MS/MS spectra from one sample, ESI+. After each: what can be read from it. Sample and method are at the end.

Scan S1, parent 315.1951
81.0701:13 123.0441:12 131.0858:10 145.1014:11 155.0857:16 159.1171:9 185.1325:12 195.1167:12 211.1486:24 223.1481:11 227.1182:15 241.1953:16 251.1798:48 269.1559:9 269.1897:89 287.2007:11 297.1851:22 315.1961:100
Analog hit: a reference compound | CC1(C(=O)O)CCCC2(C)C1CCC13CC(CCC21)C1(CO)OC31 | [M+H-H2O]+ | delta -2.0157 | -H2. Ion formula C20H27O3+. Treat the relationship as a lead only. Retention time: 3.2 min.
Peak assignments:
- 81.0701 = C6H9+
- 131.0858 = C10H11+
- 145.1014 = C11H13+
- 155.0857 = C12H11+
- 159.1171 = C12H15+
- 185.1325 = C14H17+
- 195.1167 = C15H15+
- 211.1486 = C16H19+
- 223.1481 = C17H19+ (loss of C3H8O3)
- 241.1953 = C18H25+ (loss of C2H2O3)
- 251.1798 = C19H23+ (loss of CH2O2 + H2O)
- 269.1897 = C19H25O+ (loss of CH2O2)
- 287.2007 = C19H27O2+ (loss of CO)
- 297.1851 = C20H25O2+ (loss of H2O)
- 315.1961 = C20H27O3+ precursor

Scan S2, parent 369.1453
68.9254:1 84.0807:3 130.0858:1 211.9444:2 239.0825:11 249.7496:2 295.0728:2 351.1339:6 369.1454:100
Not annotated. Retention time: 3.2 min.

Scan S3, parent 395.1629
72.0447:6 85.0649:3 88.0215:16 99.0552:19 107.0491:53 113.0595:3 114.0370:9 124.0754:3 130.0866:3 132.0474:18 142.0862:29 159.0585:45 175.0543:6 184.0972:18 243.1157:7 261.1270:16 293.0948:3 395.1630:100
Ion formula C19H27N2O5S+; adduct and structure open. Retention time: 3.2 min.
Peak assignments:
- 72.0447 = C3H6NO+
- 85.0649 = C5H9O+
- 88.0215 = C3H6NS+
- 99.0552 = C4H7N2O+
- 107.0491 = C7H7O+
- 113.0595 = C6H9O2+
- 114.0370 = C5H8NS+
- 124.0754 = C7H10NO+
- 130.0866 = C6H12NO2+
- 132.0474 = C5H10NOS+
- 142.0862 = C7H12NO2+
- 159.0585 = C6H11N2OS+
- 184.0972 = C9H14NO3+
- 243.1157 = C11H19N2O2S+
- 261.1270 = C11H21N2O3S+
- 293.0948 = C14H17N2O3S+
- 395.1630 = C19H27N2O5S+ precursor

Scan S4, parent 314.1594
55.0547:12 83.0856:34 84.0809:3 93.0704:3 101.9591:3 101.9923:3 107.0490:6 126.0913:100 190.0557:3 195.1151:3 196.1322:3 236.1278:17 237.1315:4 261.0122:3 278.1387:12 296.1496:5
Ion formula C15H24NO6+; adduct and structure open. Likely class: Carboxylic acids and derivatives. Retention time: 3.3 min.
Peak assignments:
- 55.0547 = C4H7+
- 83.0856 = C6H11+
- 107.0490 = C7H7O+
- 126.0913 = C7H12NO+
- 236.1278 = C13H18NO3+ (loss of C2H6O3)
- 278.1387 = C15H20NO4+ (loss of 2 H2O)
- 296.1496 = C15H22NO5+ (loss of H2O)

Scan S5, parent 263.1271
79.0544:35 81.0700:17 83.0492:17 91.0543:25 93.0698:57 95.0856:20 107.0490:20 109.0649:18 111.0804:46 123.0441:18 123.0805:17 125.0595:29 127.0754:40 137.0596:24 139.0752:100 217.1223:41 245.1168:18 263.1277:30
Ion formula C15H19O4+; adduct and structure open. Retention time: 3.4 min.
Peak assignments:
- 79.0544 = C6H7+
- 81.0700 = C6H9+
- 83.0492 = C5H7O+
- 91.0543 = C7H7+
- 93.0698 = C7H9+
- 95.0856 = C7H11+
- 107.0490 = C7H7O+
- 109.0649 = C7H9O+
- 111.0804 = C7H11O+
- 123.0441 = C7H7O2+
- 123.0805 = C8H11O+
- 125.0595 = C7H9O2+
- 127.0754 = C7H11O2+
- 137.0596 = C8H9O2+
- 139.0752 = C8H11O2+
- 217.1223 = C14H17O2+ (loss of CH2O2)
- 245.1168 = C15H17O3+ (loss of H2O)
- 263.1277 = C15H19O4+ precursor

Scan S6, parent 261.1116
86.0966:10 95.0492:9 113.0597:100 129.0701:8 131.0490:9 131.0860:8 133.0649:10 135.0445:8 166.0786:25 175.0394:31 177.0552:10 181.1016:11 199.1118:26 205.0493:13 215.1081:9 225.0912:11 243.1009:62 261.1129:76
The ion is best explained as C15H17O4+. Retention time: 3.5 min.
Peak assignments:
- 95.0492 = C6H7O+
- 113.0597 = C6H9O2+
- 129.0701 = C10H9+
- 131.0490 = C9H7O+
- 131.0860 = C10H11+
- 133.0649 = C9H9O+
- 135.0445 = C8H7O2+
- 166.0786 = C13H10+•
- 175.0394 = C10H7O3+ (loss of C5H10O)
- 177.0552 = C10H9O3+ (loss of C5H8O)
- 181.1016 = C14H13+ (loss of CH4O4)
- 199.1118 = C14H15O+ (loss of CH2O3)
- 205.0493 = C11H9O4+ (loss of C4H8)
- 225.0912 = C15H13O2+ (loss of 2 H2O)
- 243.1009 = C15H15O3+ (loss of H2O)
- 261.1129 = C15H17O4+ precursor

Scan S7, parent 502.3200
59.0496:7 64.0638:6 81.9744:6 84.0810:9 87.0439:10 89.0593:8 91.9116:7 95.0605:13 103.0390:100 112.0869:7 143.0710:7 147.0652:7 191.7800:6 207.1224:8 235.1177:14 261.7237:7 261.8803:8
C22H48NO11+; most likely C22H44O11 as [M+NH4]+. No structure assigned. Retention time: 3.6 min.
Structure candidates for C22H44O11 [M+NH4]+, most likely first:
- 34% CC(C)(C)OC(=O)COCCOCCOCCOCCOCCOCCOCCOCCO
- 6% COCCOCCOCCOCCOCCOCCOCCOCCOCC(=O)OC(C)C (in silico)
- 60% none of these
Peak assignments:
- 59.0496 = C3H7O+
- 87.0439 = C4H7O2+
- 89.0593 = C4H9O2+
- 103.0390 = C4H7O3+
- 143.0710 = C7H11O3+
- 147.0652 = C6H11O4+
- 207.1224 = C9H19O5+
- 235.1177 = C10H19O6+

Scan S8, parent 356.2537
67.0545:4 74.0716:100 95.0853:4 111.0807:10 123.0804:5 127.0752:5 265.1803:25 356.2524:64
C18H34N3O4+; most likely C18H33N3O4 as [M+H]+. No structure assigned. Retention time: 3.7 min.
Peak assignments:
- 111.0807 = C7H11O+
- 123.0804 = C8H11O+
- 127.0752 = C7H11O2+
- 265.1803 = C16H25O3+ (loss of C2H9N3O)
- 356.2524 = C18H34N3O4+ precursor

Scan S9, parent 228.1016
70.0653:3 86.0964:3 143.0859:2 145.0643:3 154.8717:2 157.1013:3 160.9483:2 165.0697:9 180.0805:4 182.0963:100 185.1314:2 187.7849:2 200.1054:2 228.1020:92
Ion formula C14H14NO2+; adduct and structure open. Retention time: 3.7 min.
Peak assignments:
- 165.0697 = C13H9+ (loss of CH5NO2)
- 180.0805 = C13H10N+ (loss of CH4O2)
- 182.0963 = C13H12N+ (loss of CH2O2)
- 228.1020 = C14H14NO2+ precursor

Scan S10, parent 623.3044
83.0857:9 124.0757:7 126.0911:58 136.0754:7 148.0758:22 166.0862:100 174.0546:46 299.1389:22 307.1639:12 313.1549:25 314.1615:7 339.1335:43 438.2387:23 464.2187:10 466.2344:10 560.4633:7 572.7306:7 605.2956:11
C33H43N4O8+; most likely C33H42N4O8 as [M+H]+. No structure assigned. Likely class: Tetrapyrroles and derivatives. Retention time: 3.8 min.
Peak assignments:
- 83.0857 = C6H11+
- 124.0757 = C7H10NO+
- 126.0911 = C7H12NO+
- 136.0754 = C8H10NO+
- 148.0758 = C9H10NO+
- 166.0862 = C9H12NO2+
- 174.0546 = C10H8NO2+
- 299.1389 = C17H19N2O3+
- 307.1639 = C16H23N2O4+
- 313.1549 = C18H21N2O3+
- 339.1335 = C19H19N2O4+
- 438.2387 = C25H32N3O4+
- 464.2187 = C26H30N3O5+
- 466.2344 = C26H32N3O5+
- 605.2956 = C33H41N4O7+ (loss of H2O)

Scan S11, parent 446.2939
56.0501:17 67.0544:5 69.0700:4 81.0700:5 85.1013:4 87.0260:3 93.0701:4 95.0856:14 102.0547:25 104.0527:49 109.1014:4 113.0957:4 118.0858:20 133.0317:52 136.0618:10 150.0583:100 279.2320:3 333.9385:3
C23H44NO5S+; most likely C23H43NO5S as [M+H]+. No structure assigned. Likely class: Carboxylic acids and derivatives. Retention time: 3.9 min.
Peak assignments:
- 56.0501 = C3H6N+
- 67.0544 = C5H7+
- 81.0700 = C6H9+
- 85.1013 = C6H13+
- 93.0701 = C7H9+
- 95.0856 = C7H11+
- 102.0547 = C4H8NO2+
- 104.0527 = C4H10NS+
- 118.0858 = C5H12NO2+
- 133.0317 = C5H9O2S+
- 150.0583 = C5H12NO2S+

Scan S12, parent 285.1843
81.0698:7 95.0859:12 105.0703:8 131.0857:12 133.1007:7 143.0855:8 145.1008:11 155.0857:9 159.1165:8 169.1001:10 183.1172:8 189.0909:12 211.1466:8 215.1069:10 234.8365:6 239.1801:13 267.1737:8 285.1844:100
Ion formula C19H25O2+; adduct and structure open. Retention time: 4.0 min.
Peak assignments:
- 81.0698 = C6H9+
- 95.0859 = C7H11+
- 105.0703 = C8H9+
- 131.0857 = C10H11+
- 133.1007 = C10H13+
- 143.0855 = C11H11+
- 145.1008 = C11H13+
- 155.0857 = C12H11+
- 159.1165 = C12H15+
- 183.1172 = C14H15+
- 189.0909 = C12H13O2+ (loss of C7H12)
- 215.1069 = C14H15O2+ (loss of C5H10)
- 239.1801 = C18H23+ (loss of CH2O2)
- 267.1737 = C19H23O+ (loss of H2O)
- 285.1844 = C19H25O2+ precursor

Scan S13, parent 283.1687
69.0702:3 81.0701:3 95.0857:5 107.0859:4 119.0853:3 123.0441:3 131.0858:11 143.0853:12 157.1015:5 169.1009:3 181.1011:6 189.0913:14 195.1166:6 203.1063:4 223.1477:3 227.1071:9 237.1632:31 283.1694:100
Ion formula C19H23O2+; adduct and structure open. Possibly formed in the source. Retention time: 4.0 min.
Peak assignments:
- 69.0702 = C5H9+
- 81.0701 = C6H9+
- 95.0857 = C7H11+
- 107.0859 = C8H11+
- 119.0853 = C9H11+
- 123.0441 = C7H7O2+
- 131.0858 = C10H11+
- 143.0853 = C11H11+
- 157.1015 = C12H13+
- 169.1009 = C13H13+
- 181.1011 = C14H13+
- 189.0913 = C12H13O2+ (loss of C7H10)
- 195.1166 = C15H15+ (loss of C4H8O2)
- 203.1063 = C13H15O2+ (loss of C6H8)
- 223.1477 = C17H19+ (loss of C2H4O2)
- 227.1071 = C15H15O2+ (loss of C4H8)
- 237.1632 = C18H21+ (loss of CH2O2)
- 283.1694 = C19H23O2+ precursor

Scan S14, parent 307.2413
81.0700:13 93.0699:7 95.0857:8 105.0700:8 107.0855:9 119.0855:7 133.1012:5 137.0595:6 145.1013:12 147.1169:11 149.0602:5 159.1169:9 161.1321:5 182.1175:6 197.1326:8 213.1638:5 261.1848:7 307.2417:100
Ion formula C23H31+; adduct and structure open. Possibly formed in the source. Retention time: 4.1 min.
Peak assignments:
- 81.0700 = C6H9+
- 93.0699 = C7H9+
- 95.0857 = C7H11+
- 105.0700 = C8H9+
- 107.0855 = C8H11+
- 119.0855 = C9H11+
- 133.1012 = C10H13+
- 145.1013 = C11H13+
- 147.1169 = C11H15+
- 159.1169 = C12H15+
- 161.1321 = C12H17+
- 197.1326 = C15H17+
- 213.1638 = C16H21+ (loss of C7H10)
- 307.2417 = C23H31+ precursor

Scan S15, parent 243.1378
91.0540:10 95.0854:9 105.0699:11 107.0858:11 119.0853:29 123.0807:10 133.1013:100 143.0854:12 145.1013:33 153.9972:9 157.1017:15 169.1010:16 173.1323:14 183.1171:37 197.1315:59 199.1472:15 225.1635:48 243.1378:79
Ion formula C16H19O2+; adduct and structure open. Retention time: 4.1 min.
Peak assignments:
- 91.0540 = C7H7+
- 95.0854 = C7H11+
- 105.0699 = C8H9+
- 107.0858 = C8H11+
- 119.0853 = C9H11+
- 123.0807 = C8H11O+
- 133.1013 = C10H13+
- 143.0854 = C11H11+
- 145.1013 = C11H13+ (loss of C5H6O2)
- 157.1017 = C12H13+ (loss of C4H6O2)
- 169.1010 = C13H13+ (loss of C3H6O2)
- 173.1323 = C13H17+ (loss of C3H2O2)
- 183.1171 = C14H15+ (loss of C2H4O2)
- 197.1315 = C15H17+ (loss of CH2O2)
- 199.1472 = C15H19+ (loss of CO2)
- 243.1378 = C16H19O2+ precursor

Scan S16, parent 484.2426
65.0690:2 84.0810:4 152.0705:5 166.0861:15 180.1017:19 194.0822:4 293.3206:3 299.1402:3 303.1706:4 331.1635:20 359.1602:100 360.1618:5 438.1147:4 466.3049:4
C26H34N3O6+; most likely C26H33N3O6 as [M+H]+. No structure assigned. Likely class: Tetrapyrroles and derivatives. Retention time: 4.2 min.
Peak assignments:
- 84.0810 = C5H10N+
- 152.0705 = C8H10NO2+
- 166.0861 = C9H12NO2+
- 180.1017 = C10H14NO2+
- 303.1706 = C17H23N2O3+
- 359.1602 = C19H23N2O5+

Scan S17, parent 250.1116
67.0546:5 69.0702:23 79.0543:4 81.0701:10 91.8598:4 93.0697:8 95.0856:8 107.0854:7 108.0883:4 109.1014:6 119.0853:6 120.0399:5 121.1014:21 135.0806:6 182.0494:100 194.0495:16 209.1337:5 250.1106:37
C11H16N5S+; most likely C11H15N5S as [M+H]+. No structure assigned. Retention time: 4.2 min.
Structure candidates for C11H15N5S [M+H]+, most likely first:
- 52% N-(3-methylbut-2-enyl)-2-methylsulfanyl-7H-purin-6-amine, CSc1nc(NCC=C(C)C)c2[nH]cnc2n1
- 48% none of these
Peak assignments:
- 67.0546 = C5H7+
- 69.0702 = C5H9+
- 79.0543 = C6H7+
- 81.0701 = C6H9+
- 93.0697 = C7H9+
- 95.0856 = C7H11+
- 107.0854 = C8H11+
- 109.1014 = C8H13+
- 182.0494 = C6H8N5S+ (loss of C5H8)
- 194.0495 = C7H8N5S+ (loss of C4H8)
- 250.1106 = C11H16N5S+ precursor

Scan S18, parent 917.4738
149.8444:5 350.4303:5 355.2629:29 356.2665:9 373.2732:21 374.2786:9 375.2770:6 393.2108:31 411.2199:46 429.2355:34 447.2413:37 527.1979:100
No annotation. Retention time: 4.3 min.

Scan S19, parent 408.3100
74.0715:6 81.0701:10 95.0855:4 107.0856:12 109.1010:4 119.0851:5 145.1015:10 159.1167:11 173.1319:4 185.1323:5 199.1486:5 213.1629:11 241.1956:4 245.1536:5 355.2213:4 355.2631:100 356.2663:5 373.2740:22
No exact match. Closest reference: ChenoDeoxyCholic acid, CC(CCC(=O)O)C1CCC2C3C(O)CC4CC(O)CCC4(C)C3CCC12C ([M+NH4]+ 410.3265), shifted by -2.0157 (-H2). Likely C24H38O4, observed as [M+NH4]+. The scaffold is a hypothesis. Retention time: 4.3 min.
Peak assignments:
- 81.0701 = C6H9+
- 95.0855 = C7H11+
- 107.0856 = C8H11+
- 109.1010 = C8H13+
- 119.0851 = C9H11+
- 145.1015 = C11H13+
- 159.1167 = C12H15+
- 173.1319 = C13H17+
- 199.1486 = C15H19+
- 213.1629 = C16H21+
- 355.2631 = C24H35O2+ (loss of 2 H2O + NH3)
- 373.2740 = C24H37O3+ (loss of H2O + NH3)

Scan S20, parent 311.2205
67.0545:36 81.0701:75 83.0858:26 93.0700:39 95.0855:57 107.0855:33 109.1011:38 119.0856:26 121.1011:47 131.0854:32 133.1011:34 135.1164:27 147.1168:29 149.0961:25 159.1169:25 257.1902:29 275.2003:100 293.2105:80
Ion formula C18H31O4+; adduct and structure open. Likely class: Fatty Acyls. Retention time: 4.3 min.
Peak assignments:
- 67.0545 = C5H7+
- 81.0701 = C6H9+
- 83.0858 = C6H11+
- 93.0700 = C7H9+
- 95.0855 = C7H11+
- 107.0855 = C8H11+
- 109.1011 = C8H13+
- 119.0856 = C9H11+
- 121.1011 = C9H13+
- 131.0854 = C10H11+
- 133.1011 = C10H13+
- 135.1164 = C10H15+
- 147.1168 = C11H15+
- 149.0961 = C10H13O+
- 159.1169 = C12H15+
- 257.1902 = C18H25O+ (loss of 3 H2O)
- 275.2003 = C18H27O2+ (loss of 2 H2O)
- 293.2105 = C18H29O3+ (loss of H2O)

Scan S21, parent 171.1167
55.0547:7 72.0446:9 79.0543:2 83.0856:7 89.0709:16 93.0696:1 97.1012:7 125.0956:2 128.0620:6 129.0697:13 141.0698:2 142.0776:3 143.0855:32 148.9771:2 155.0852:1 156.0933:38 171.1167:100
Ion formula C13H15+; adduct and structure open. Retention time: 4.3 min.
Peak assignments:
- 55.0547 = C4H7+
- 79.0543 = C6H7+ (loss of C7H8)
- 83.0856 = C6H11+ (loss of C7H4)
- 128.0620 = C10H8+•
- 129.0697 = C10H9+ (loss of C3H6)
- 141.0698 = C11H9+ (loss of C2H6)
- 143.0855 = C11H11+ (loss of C2H4)
- 156.0933 = C12H12+•
- 171.1167 = C13H15+ precursor

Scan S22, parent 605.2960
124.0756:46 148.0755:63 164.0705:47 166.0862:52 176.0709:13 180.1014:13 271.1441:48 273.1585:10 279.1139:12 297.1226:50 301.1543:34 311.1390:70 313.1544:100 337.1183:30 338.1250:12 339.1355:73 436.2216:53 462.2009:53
C33H41N4O7+; most likely C33H40N4O7 as [M+H]+. No structure assigned. Likely class: Tetrapyrroles and derivatives. Retention time: 4.3 min.
Peak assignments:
- 124.0756 = C7H10NO+
- 148.0755 = C9H10NO+
- 164.0705 = C9H10NO2+
- 166.0862 = C9H12NO2+
- 176.0709 = C10H10NO2+
- 180.1014 = C10H14NO2+
- 271.1441 = C16H19N2O2+
- 273.1585 = C16H21N2O2+
- 279.1139 = C17H15N2O2+
- 297.1226 = C17H17N2O3+
- 301.1543 = C17H21N2O3+
- 311.1390 = C18H19N2O3+
- 313.1544 = C18H21N2O3+
- 337.1183 = C19H17N2O4+
- 338.1250 = C19H18N2O4+•
- 339.1355 = C22H17N3O+•
- 436.2216 = C25H30N3O4+
- 462.2009 = C26H28N3O5+

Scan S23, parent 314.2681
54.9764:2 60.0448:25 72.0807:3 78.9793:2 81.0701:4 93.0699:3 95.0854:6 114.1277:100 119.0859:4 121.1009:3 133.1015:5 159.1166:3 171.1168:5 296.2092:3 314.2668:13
Tentative composition C18H36NO3+. Retention time: 4.5 min.
Peak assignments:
- 60.0448 = C2H6NO+
- 95.0854 = C7H11+
- 114.1277 = C7H16N+
- 119.0859 = C9H11+
- 133.1015 = C10H13+
- 171.1168 = C13H15+
- 314.2668 = C18H36NO3+ precursor

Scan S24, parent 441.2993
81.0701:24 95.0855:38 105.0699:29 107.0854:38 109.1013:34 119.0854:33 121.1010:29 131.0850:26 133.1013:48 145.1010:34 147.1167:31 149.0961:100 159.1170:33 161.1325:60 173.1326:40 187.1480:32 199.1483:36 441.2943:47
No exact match. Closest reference: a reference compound, COC(=O)C1(C)CCC2(C)CCC3(C)C(=C2C1)CC(=O)C1C2(C)CCC(=O)C(C)(C)C2CCC13C ([M+H]+ 483.3469), shifted by -42.0470 (-C3H6). Ion C28H41O4+, neutral C28H40O4. The formula is firmer than the structure. Retention time: 4.5 min.
Peak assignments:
- 81.0701 = C6H9+
- 95.0855 = C7H11+
- 105.0699 = C8H9+
- 107.0854 = C8H11+
- 109.1013 = C8H13+
- 119.0854 = C9H11+
- 121.1010 = C9H13+
- 131.0850 = C10H11+
- 133.1013 = C10H13+
- 145.1010 = C11H13+
- 147.1167 = C11H15+
- 149.0961 = C10H13O+
- 159.1170 = C12H15+
- 161.1325 = C12H17+
- 173.1326 = C13H17+
- 187.1480 = C14H19+
- 199.1483 = C15H19+

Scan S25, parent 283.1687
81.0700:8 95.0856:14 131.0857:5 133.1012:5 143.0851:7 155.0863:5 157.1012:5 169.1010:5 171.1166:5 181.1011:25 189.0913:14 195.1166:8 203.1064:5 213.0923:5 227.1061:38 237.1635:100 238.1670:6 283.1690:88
Ion formula C19H23O2+; adduct and structure open. Retention time: 4.6 min.
Peak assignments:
- 81.0700 = C6H9+
- 95.0856 = C7H11+
- 131.0857 = C10H11+
- 133.1012 = C10H13+
- 143.0851 = C11H11+
- 155.0863 = C12H11+
- 157.1012 = C12H13+
- 169.1010 = C13H13+
- 171.1166 = C13H15+
- 181.1011 = C14H13+
- 189.0913 = C12H13O2+ (loss of C7H10)
- 195.1166 = C15H15+ (loss of C4H8O2)
- 203.1064 = C13H15O2+ (loss of C6H8)
- 227.1061 = C15H15O2+ (loss of C4H8)
- 237.1635 = C18H21+ (loss of CH2O2)
- 283.1690 = C19H23O2+ precursor

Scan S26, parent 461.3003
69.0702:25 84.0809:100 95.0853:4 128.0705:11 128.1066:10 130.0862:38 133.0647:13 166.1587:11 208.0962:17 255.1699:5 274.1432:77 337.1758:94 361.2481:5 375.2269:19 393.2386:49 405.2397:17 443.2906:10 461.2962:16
C26H41N2O5+; most likely C26H40N2O5 as [M+H]+. No structure assigned. Retention time: 4.7 min.
Peak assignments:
- 69.0702 = C5H9+
- 84.0809 = C5H10N+
- 95.0853 = C7H11+
- 128.0705 = C6H10NO2+
- 128.1066 = C7H14NO+
- 130.0862 = C6H12NO2+
- 133.0647 = C9H9O+
- 166.1587 = C11H20N+
- 208.0962 = C11H14NO3+
- 255.1699 = C13H23N2O3+
- 274.1432 = C16H20NO3+
- 337.1758 = C17H25N2O5+
- 361.2481 = C21H33N2O3+
- 375.2269 = C21H31N2O4+ (loss of C5H10O)
- 393.2386 = C21H33N2O5+ (loss of C5H8)
- 405.2397 = C22H33N2O5+ (loss of C4H8)
- 443.2906 = C26H39N2O4+ (loss of H2O)
- 461.2962 = C26H41N2O5+ precursor

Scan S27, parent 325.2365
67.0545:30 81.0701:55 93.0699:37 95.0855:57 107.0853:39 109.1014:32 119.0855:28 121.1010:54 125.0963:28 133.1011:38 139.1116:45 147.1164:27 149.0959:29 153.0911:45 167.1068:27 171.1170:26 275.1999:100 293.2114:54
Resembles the [M+H-H2O]+ spectrum of FA 18:2;O3 (m/z 311.2217); the precursor differs by +CH2. Ion formula C19H33O4+. Treat the relationship as a lead only. Retention time: 4.9 min.
Peak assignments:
- 67.0545 = C5H7+
- 81.0701 = C6H9+
- 93.0699 = C7H9+
- 95.0855 = C7H11+
- 107.0853 = C8H11+
- 109.1014 = C8H13+
- 119.0855 = C9H11+
- 121.1010 = C9H13+
- 125.0963 = C8H13O+
- 133.1011 = C10H13+
- 139.1116 = C9H15O+
- 147.1164 = C11H15+
- 149.0959 = C10H13O+
- 171.1170 = C13H15+
- 275.1999 = C18H27O2+ (loss of CH6O2)
- 293.2114 = C18H29O3+ (loss of CH4O)

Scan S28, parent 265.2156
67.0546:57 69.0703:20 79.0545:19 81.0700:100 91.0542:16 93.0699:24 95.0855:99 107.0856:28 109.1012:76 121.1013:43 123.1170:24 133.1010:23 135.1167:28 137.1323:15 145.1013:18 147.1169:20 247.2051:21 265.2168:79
Ion formula C17H29O2+; adduct and structure open. Retention time: 5.0 min.
Peak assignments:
- 67.0546 = C5H7+
- 69.0703 = C5H9+
- 79.0545 = C6H7+
- 81.0700 = C6H9+
- 91.0542 = C7H7+
- 93.0699 = C7H9+
- 95.0855 = C7H11+
- 107.0856 = C8H11+
- 109.1012 = C8H13+
- 121.1013 = C9H13+
- 123.1170 = C9H15+
- 133.1010 = C10H13+
- 135.1167 = C10H15+
- 137.1323 = C10H17+
- 145.1013 = C11H13+
- 147.1169 = C11H15+
- 247.2051 = C17H27O+ (loss of H2O)
- 265.2168 = C17H29O2+ precursor

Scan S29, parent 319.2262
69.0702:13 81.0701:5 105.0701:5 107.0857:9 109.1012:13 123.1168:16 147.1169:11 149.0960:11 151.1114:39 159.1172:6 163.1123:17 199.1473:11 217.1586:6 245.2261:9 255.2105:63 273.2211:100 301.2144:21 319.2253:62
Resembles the [M+H-H2O]+ spectrum of 7-hydroxy-1,4a-dimethyl-9-oxo-7-propan-2-yl-2,3,4,4b,5,6,10,10a-octahydrophenanthrene-1-carboxylic acid (CC(C)C1(O)C=C2C(=O)CC3C(C)(C(=O)O)CCCC3(C)C2CC1, m/z 317.2111); the precursor differs by +H2. That gives C20H31O3+. Likely change: two more hydrogens (a reduced form). Treat the relationship as a lead only. Retention time: 5.1 min.
Peak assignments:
- 81.0701 = C6H9+
- 107.0857 = C8H11+
- 109.1012 = C8H13+
- 123.1168 = C9H15+
- 147.1169 = C11H15+
- 149.0960 = C10H13O+
- 151.1114 = C10H15O+
- 159.1172 = C12H15+
- 163.1123 = C11H15O+
- 199.1473 = C15H19+
- 217.1586 = C15H21O+
- 245.2261 = C18H29+ (loss of C2H2O3)
- 255.2105 = C19H27+ (loss of CH2O2 + H2O)
- 273.2211 = C19H29O+ (loss of CH2O2)
- 319.2253 = C20H31O3+ precursor

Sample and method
Organism: Mus musculus
Acquired on: Q Exactive
This injection: material: feces; social defeat: SHC; time: day 48; strain: C57BL/6N; method: C18 reverse phase, positive mode, Q Exactive; latitude and longitude as deposited: 40.10 N, 107.25 W; setting: normal light:dark cycle; treatment: heat-killed Mycobacterium vaccae immunization (vs vehicle)
Study: ONR Primary - Stool
